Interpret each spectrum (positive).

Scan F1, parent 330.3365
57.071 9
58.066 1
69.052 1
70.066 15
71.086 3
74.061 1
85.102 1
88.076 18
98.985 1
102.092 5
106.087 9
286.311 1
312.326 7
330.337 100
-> The ion is C20H44NO2+. (p = 1.00). Energy setting: 27.5.
Annotated peaks: 330.337 precursor | 312.326 C20H42NO+ | 286.311 C18H40NO+ | 85.102 C6H13+ | 71.086 C5H11+ | 57.071 C4H9+

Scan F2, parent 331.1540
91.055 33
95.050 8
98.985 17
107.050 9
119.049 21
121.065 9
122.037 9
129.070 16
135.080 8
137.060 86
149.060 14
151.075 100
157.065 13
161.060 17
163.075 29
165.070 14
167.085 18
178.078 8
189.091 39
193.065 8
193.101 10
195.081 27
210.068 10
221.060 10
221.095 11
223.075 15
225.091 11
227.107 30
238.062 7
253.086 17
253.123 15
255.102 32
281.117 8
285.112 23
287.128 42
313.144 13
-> The ion is C19H23O5+. (p = 1.00). Energy setting: 27.5.
Annotated peaks: 313.144 C19H21O4+ | 287.128 C17H19O4+ | 285.112 C17H17O4+ | 255.102 C16H15O3+ | 253.123 C17H17O2+ | 253.086 C16H13O3+ | 227.107 C15H15O2+ | 225.091 C15H13O2+ | 210.068 C14H10O2+• | 195.081 C14H11O+ | 193.101 C15H13+ | 189.091 C12H13O2+ | 167.085 C13H11+ | 165.070 C13H9+ | 163.075 C10H11O2+ | 161.060 C10H9O2+ | 157.065 C11H9O+ | 151.075 C9H11O2+ | 149.060 C9H9O2+ | 137.060 C8H9O2+ | 135.080 C9H11O+ | 129.070 C10H9+ | 121.065 C8H9O+ | 119.049 C8H7O+ | 107.050 C7H7O+ | 95.050 C6H7O+ | 91.055 C7H7+

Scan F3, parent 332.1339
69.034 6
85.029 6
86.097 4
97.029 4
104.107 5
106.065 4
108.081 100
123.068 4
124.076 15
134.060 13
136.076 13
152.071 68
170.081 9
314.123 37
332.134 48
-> The ion is C14H22NO8+. (p = 1.00). Energy setting: 27.5.
Annotated peaks: 332.134 precursor | 314.123 C14H20NO7+ | 170.081 C8H12NO3+ | 152.071 C8H10NO2+ | 136.076 C8H10NO+ | 134.060 C8H8NO+ | 124.076 C7H10NO+ | 108.081 C7H10N+ | 106.065 C7H8N+ | 104.107 C5H14NO+ | 86.097 C5H12N+ | 85.029 C4H5O2+ | 69.034 C4H5O+

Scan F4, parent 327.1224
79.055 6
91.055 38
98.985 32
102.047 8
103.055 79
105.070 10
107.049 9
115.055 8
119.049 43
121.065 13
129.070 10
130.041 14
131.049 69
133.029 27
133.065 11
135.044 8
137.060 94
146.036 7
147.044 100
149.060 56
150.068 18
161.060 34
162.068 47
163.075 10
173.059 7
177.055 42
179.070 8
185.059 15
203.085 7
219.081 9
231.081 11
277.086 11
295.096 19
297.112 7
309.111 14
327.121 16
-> The ion is C19H19O5+. (p = 1.00). Energy setting: 27.5.
Annotated peaks: 327.121 precursor | 277.086 C18H13O3+ | 231.081 C17H11O+ | 219.081 C16H11O+ | 203.085 C16H11+ | 185.059 C12H9O2+ | 179.070 C10H11O3+ | 177.055 C10H9O3+ | 163.075 C10H11O2+ | 162.068 C10H10O2+• | 161.060 C10H9O2+ | 150.068 C9H10O2+• | 149.060 C9H9O2+ | 147.044 C9H7O2+ | 137.060 C8H9O2+ | 135.044 C8H7O2+ | 133.065 C9H9O+ | 133.029 C8H5O2+ | 131.049 C9H7O+ | 130.041 C9H6O+• | 129.070 C10H9+ | 121.065 C8H9O+ | 119.049 C8H7O+ | 115.055 C9H7+ | 107.049 C7H7O+ | 105.070 C8H9+ | 103.055 C8H7+ | 91.055 C7H7+ | 79.055 C6H7+

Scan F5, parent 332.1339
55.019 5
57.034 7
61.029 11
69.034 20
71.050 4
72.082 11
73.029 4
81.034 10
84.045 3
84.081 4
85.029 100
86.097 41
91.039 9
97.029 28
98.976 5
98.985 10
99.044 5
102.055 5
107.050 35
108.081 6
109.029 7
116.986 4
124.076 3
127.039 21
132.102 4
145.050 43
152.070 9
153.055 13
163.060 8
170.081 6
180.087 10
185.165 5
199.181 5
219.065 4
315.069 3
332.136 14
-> The ion is C14H22NO8+. (p = 1.00). Energy setting: 27.5.
Annotated peaks: 332.136 precursor | 180.087 C6H14NO5+ | 170.081 C8H12NO3+ | 163.060 C6H11O5+ | 153.055 C8H9O3+ | 152.070 C8H10NO2+ | 145.050 C6H9O4+ | 127.039 C6H7O3+ | 109.029 C6H5O2+ | 107.050 C7H7O+ | 99.044 C5H7O2+ | 97.029 C5H5O2+ | 91.039 C3H7O3+ | 85.029 C4H5O2+ | 81.034 C5H5O+ | 69.034 C4H5O+ | 61.029 C2H5O2+ | 57.034 C3H5O+ | 55.019 C3H3O+

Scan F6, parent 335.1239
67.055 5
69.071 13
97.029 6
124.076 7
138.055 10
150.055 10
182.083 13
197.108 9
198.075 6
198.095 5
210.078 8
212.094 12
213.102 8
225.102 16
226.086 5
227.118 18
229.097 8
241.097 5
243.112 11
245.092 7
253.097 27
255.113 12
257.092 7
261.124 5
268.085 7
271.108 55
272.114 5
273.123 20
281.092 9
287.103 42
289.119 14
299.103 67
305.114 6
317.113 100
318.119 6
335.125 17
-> C16H19N2O6+; most likely C16H18N2O6 as [M+H]+. No structure assigned. (p = 0.96). Energy setting: 27.5.
Annotated peaks: 335.125 precursor | 317.113 C16H17N2O5+ | 305.114 C15H17N2O5+ | 299.103 C16H15N2O4+ | 289.119 C15H17N2O4+ | 287.103 C15H15N2O4+ | 281.092 C16H13N2O3+ | 273.123 C15H17N2O3+ | 271.108 C15H15N2O3+ | 261.124 C14H17N2O3+ | 257.092 C14H13N2O3+ | 255.113 C15H15N2O2+ | 253.097 C15H13N2O2+ | 245.092 C13H13N2O3+ | 243.112 C14H15N2O2+ | 229.097 C13H13N2O2+ | 227.118 C14H15N2O+ | 226.086 C14H12NO2+ | 225.102 C14H13N2O+ | 197.108 C13H13N2+ | 150.055 C8H8NO2+ | 138.055 C7H8NO2+ | 124.076 C7H10NO+ | 97.029 C5H5O2+ | 69.071 C5H9+ | 67.055 C5H7+

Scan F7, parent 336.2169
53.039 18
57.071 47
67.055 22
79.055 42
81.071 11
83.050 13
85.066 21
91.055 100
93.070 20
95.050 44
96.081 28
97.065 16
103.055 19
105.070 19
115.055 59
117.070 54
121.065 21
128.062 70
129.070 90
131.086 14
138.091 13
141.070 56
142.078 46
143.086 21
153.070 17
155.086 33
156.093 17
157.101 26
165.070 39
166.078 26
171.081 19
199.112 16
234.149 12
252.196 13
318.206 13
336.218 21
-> C19H30NO4+; most likely C19H29NO4 as [M+H]+. No structure assigned. (p = 0.84). Energy setting: 27.5.
Annotated peaks: 336.218 precursor | 318.206 C19H28NO3+ | 252.196 C15H26NO2+ | 234.149 C14H20NO2+ | 171.081 C12H11O+ | 166.078 C13H10+• | 165.070 C13H9+ | 157.101 C12H13+ | 156.093 C12H12+• | 155.086 C12H11+ | 153.070 C12H9+ | 143.086 C11H11+ | 142.078 C11H10+• | 141.070 C11H9+ | 138.091 C8H12NO+ | 131.086 C10H11+ | 129.070 C10H9+ | 128.062 C10H8+• | 121.065 C8H9O+ | 117.070 C9H9+ | 115.055 C9H7+ | 105.070 C8H9+ | 103.055 C8H7+ | 97.065 C6H9O+ | 96.081 C6H10N+ | 95.050 C6H7O+ | 93.070 C7H9+ | 91.055 C7H7+ | 85.066 C5H9O+ | 83.050 C5H7O+ | 81.071 C6H9+ | 79.055 C6H7+ | 67.055 C5H7+ | 57.071 C4H9+ | 53.039 C4H5+

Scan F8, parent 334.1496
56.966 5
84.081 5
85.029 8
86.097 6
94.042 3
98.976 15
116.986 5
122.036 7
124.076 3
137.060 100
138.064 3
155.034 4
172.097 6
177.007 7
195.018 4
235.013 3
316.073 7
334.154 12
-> The ion is C14H24NO8+. (p = 0.94). Energy setting: 27.5.
Annotated peaks: 334.154 precursor | 172.097 C8H14NO3+ | 155.034 C7H7O4+ | 137.060 C8H9O2+ | 86.097 C5H12N+ | 85.029 C4H5O2+ | 84.081 C5H10N+

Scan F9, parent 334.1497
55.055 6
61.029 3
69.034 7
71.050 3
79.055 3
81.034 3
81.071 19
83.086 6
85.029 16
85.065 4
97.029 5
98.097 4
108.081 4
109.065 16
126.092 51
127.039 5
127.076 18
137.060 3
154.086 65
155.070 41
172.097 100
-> The ion is C14H24NO8+. (p = 1.00). Energy setting: 27.5.
Annotated peaks: 172.097 C8H14NO3+ | 155.070 C8H11O3+ | 154.086 C8H12NO2+ | 127.076 C7H11O2+ | 127.039 C6H7O3+ | 126.092 C7H12NO+ | 109.065 C7H9O+ | 97.029 C5H5O2+ | 85.029 C4H5O2+ | 83.086 C6H11+ | 81.071 C6H9+ | 69.034 C4H5O+ | 55.055 C4H7+

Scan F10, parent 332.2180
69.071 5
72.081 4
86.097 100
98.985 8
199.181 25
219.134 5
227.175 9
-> C15H30N3O5+; most likely C15H29N3O5 as [M+H]+. No structure assigned. (p = 0.98). Energy setting: 27.5.
Annotated peaks: 227.175 C12H23N2O2+ | 219.134 C9H19N2O4+ | 199.181 C11H23N2O+ | 86.097 C5H12N+ | 72.081 C4H10N+ | 69.071 C5H9+

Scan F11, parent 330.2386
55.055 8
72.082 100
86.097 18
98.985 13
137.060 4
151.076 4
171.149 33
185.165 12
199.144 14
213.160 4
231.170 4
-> C16H32N3O4+; most likely C16H31N3O4 as [M+H]+. No structure assigned. (p = 0.96). Energy setting: 27.5.
Structure candidates for C16H31N3O4 [M+H]+, most likely first: Val-Val-Leu, CC(C)CC(NC(=O)C(NC(=O)C(N)C(C)C)C(C)C)C(=O)O 0.09 | Val-Val-Ile, CCC(C)C(NC(=O)C(NC(=O)C(N)C(C)C)C(C)C)C(=O)O 0.08 | other 0.83
Annotated peaks: 199.144 C10H19N2O2+ | 185.165 C10H21N2O+ | 171.149 C9H19N2O+ | 86.097 C5H12N+ | 72.082 C4H10N+ | 55.055 C4H7+

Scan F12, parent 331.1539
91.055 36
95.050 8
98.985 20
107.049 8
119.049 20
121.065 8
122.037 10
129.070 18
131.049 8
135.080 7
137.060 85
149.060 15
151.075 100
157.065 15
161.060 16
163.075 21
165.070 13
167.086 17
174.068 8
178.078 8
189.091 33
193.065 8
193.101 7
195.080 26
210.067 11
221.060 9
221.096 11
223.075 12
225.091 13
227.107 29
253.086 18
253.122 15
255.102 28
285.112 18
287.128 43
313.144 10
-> The ion is C19H23O5+. (p = 1.00). Energy setting: 27.5.
Annotated peaks: 313.144 C19H21O4+ | 287.128 C17H19O4+ | 285.112 C17H17O4+ | 255.102 C16H15O3+ | 253.122 C17H17O2+ | 253.086 C16H13O3+ | 227.107 C15H15O2+ | 225.091 C15H13O2+ | 221.096 C16H13O+ | 210.067 C14H10O2+• | 195.080 C14H11O+ | 193.101 C15H13+ | 189.091 C12H13O2+ | 167.086 C13H11+ | 165.070 C13H9+ | 163.075 C10H11O2+ | 161.060 C10H9O2+ | 157.065 C11H9O+ | 151.075 C9H11O2+ | 149.060 C9H9O2+ | 137.060 C8H9O2+ | 135.080 C9H11O+ | 131.049 C9H7O+ | 129.070 C10H9+ | 121.065 C8H9O+ | 119.049 C8H7O+ | 107.049 C7H7O+ | 95.050 C6H7O+ | 91.055 C7H7+

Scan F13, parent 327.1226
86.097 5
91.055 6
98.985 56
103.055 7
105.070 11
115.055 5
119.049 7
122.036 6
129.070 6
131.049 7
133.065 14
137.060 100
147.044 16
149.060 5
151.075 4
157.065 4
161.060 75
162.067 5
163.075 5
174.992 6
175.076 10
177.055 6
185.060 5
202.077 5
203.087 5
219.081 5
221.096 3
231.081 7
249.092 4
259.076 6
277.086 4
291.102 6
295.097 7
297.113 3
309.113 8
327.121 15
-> The ion is C19H19O5+. (p = 1.00). Energy setting: 27.5.
Annotated peaks: 327.121 precursor | 309.113 C19H17O4+ | 295.097 C18H15O4+ | 291.102 C19H15O3+ | 259.076 C18H11O2+ | 249.092 C17H13O2+ | 231.081 C17H11O+ | 219.081 C16H11O+ | 203.087 C16H11+ | 185.060 C12H9O2+ | 177.055 C10H9O3+ | 175.076 C11H11O2+ | 163.075 C10H11O2+ | 161.060 C10H9O2+ | 157.065 C11H9O+ | 151.075 C9H11O2+ | 149.060 C9H9O2+ | 147.044 C9H7O2+ | 137.060 C8H9O2+ | 133.065 C9H9O+ | 131.049 C9H7O+ | 129.070 C10H9+ | 119.049 C8H7O+ | 115.055 C9H7+ | 105.070 C8H9+ | 103.055 C8H7+ | 91.055 C7H7+

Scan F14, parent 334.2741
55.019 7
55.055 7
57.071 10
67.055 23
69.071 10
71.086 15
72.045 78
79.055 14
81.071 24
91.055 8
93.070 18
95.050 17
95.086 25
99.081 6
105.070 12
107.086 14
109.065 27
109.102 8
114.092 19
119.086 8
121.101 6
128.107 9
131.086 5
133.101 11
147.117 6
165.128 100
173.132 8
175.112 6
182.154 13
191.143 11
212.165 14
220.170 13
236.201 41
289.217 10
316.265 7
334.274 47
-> The ion is C21H36NO2+. (p = 0.97). Energy setting: 27.5.
Annotated peaks: 334.274 precursor | 316.265 C21H34NO+ | 289.217 C19H29O2+ | 236.201 C15H26NO+ | 220.170 C14H22NO+ | 212.165 C12H22NO2+ | 191.143 C13H19O+ | 182.154 C11H20NO+ | 175.112 C12H15O+ | 173.132 C13H17+ | 165.128 C11H17O+ | 147.117 C11H15+ | 133.101 C10H13+ | 131.086 C10H11+ | 128.107 C7H14NO+ | 121.101 C9H13+ | 119.086 C9H11+ | 114.092 C6H12NO+ | 109.102 C8H13+ | 109.065 C7H9O+ | 107.086 C8H11+ | 105.070 C8H9+ | 99.081 C6H11O+ | 95.086 C7H11+ | 95.050 C6H7O+ | 93.070 C7H9+ | 91.055 C7H7+ | 81.071 C6H9+ | 79.055 C6H7+ | 72.045 C3H6NO+ | 71.086 C5H11+ | 69.071 C5H9+ | 67.055 C5H7+ | 57.071 C4H9+ | 55.055 C4H7+ | 55.019 C3H3O+

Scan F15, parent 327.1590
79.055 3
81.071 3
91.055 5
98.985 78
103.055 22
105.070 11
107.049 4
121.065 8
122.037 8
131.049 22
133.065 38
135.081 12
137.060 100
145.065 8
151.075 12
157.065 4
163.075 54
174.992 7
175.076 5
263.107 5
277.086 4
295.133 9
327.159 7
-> The ion is C20H23O4+. (p = 1.00). Energy setting: 27.5.
Structure candidates, most likely first: Secoisolariciresinol, COc1cc(CC(CO)C(CO)Cc2ccc(O)c(OC)c2)ccc1O as [M+H-2H2O]+ 0.30 | COc1ccc2c(c1)CC(C1COc3ccc(OC)cc3C1)CO2 as [M+H]+ 0.03 | other 0.67
Annotated peaks: 327.159 precursor | 295.133 C19H19O3+ | 263.107 C18H15O2+ | 175.076 C11H11O2+ | 163.075 C10H11O2+ | 151.075 C9H11O2+ | 145.065 C10H9O+ | 137.060 C8H9O2+ | 135.081 C9H11O+ | 133.065 C9H9O+ | 131.049 C9H7O+ | 121.065 C8H9O+ | 105.070 C8H9+ | 103.055 C8H7+ | 91.055 C7H7+

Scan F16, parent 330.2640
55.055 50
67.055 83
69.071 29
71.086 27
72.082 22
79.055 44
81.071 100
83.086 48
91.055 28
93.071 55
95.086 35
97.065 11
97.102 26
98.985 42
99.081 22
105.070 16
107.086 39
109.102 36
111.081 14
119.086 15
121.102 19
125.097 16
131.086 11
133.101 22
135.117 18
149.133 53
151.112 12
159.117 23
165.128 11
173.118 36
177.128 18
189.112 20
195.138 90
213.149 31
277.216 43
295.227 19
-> The ion is C18H36NO4+. (p = 1.00). Energy setting: 27.5.
Annotated peaks: 295.227 C18H31O3+ | 277.216 C18H29O2+ | 213.149 C12H21O3+ | 189.112 C9H17O4+ | 177.128 C12H17O+ | 173.118 C9H17O3+ | 165.128 C11H17O+ | 159.117 C12H15+ | 151.112 C10H15O+ | 149.133 C11H17+ | 135.117 C10H15+ | 133.101 C10H13+ | 131.086 C10H11+ | 125.097 C8H13O+ | 121.102 C9H13+ | 119.086 C9H11+ | 111.081 C7H11O+ | 109.102 C8H13+ | 107.086 C8H11+ | 105.070 C8H9+ | 99.081 C6H11O+ | 97.102 C7H13+ | 97.065 C6H9O+ | 95.086 C7H11+ | 93.071 C7H9+ | 91.055 C7H7+ | 83.086 C6H11+ | 81.071 C6H9+ | 79.055 C6H7+ | 71.086 C5H11+ | 69.071 C5H9+ | 67.055 C5H7+ | 55.055 C4H7+

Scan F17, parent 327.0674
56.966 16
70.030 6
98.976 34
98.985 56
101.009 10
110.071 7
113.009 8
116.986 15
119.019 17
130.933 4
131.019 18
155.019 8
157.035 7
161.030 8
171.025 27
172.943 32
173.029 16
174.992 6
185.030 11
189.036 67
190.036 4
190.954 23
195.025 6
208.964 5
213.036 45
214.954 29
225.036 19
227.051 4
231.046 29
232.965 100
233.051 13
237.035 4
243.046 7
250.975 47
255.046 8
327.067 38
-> Not annotated. Energy setting: 27.5.

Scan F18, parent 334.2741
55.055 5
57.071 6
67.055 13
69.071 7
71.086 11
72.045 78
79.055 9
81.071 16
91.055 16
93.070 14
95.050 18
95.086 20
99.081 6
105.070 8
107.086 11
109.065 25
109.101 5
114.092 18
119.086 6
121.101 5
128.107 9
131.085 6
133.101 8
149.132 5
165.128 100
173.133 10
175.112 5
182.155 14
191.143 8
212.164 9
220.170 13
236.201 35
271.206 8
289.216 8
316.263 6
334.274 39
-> The ion is C21H36NO2+. (p = 0.97). Energy setting: 27.5.
Annotated peaks: 334.274 precursor | 316.263 C21H34NO+ | 289.216 C19H29O2+ | 271.206 C19H27O+ | 236.201 C15H26NO+ | 220.170 C14H22NO+ | 191.143 C13H19O+ | 182.155 C11H20NO+ | 175.112 C12H15O+ | 173.133 C13H17+ | 165.128 C11H17O+ | 149.132 C11H17+ | 133.101 C10H13+ | 131.085 C10H11+ | 128.107 C7H14NO+ | 121.101 C9H13+ | 119.086 C9H11+ | 114.092 C6H12NO+ | 109.101 C8H13+ | 109.065 C7H9O+ | 107.086 C8H11+ | 105.070 C8H9+ | 99.081 C6H11O+ | 95.086 C7H11+ | 95.050 C6H7O+ | 93.070 C7H9+ | 91.055 C7H7+ | 81.071 C6H9+ | 79.055 C6H7+ | 72.045 C3H6NO+ | 71.086 C5H11+ | 69.071 C5H9+ | 67.055 C5H7+ | 57.071 C4H9+ | 55.055 C4H7+

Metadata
Organism listed for the study: Platycodon grandiflorus
Acquired on: Q Exactive
Project: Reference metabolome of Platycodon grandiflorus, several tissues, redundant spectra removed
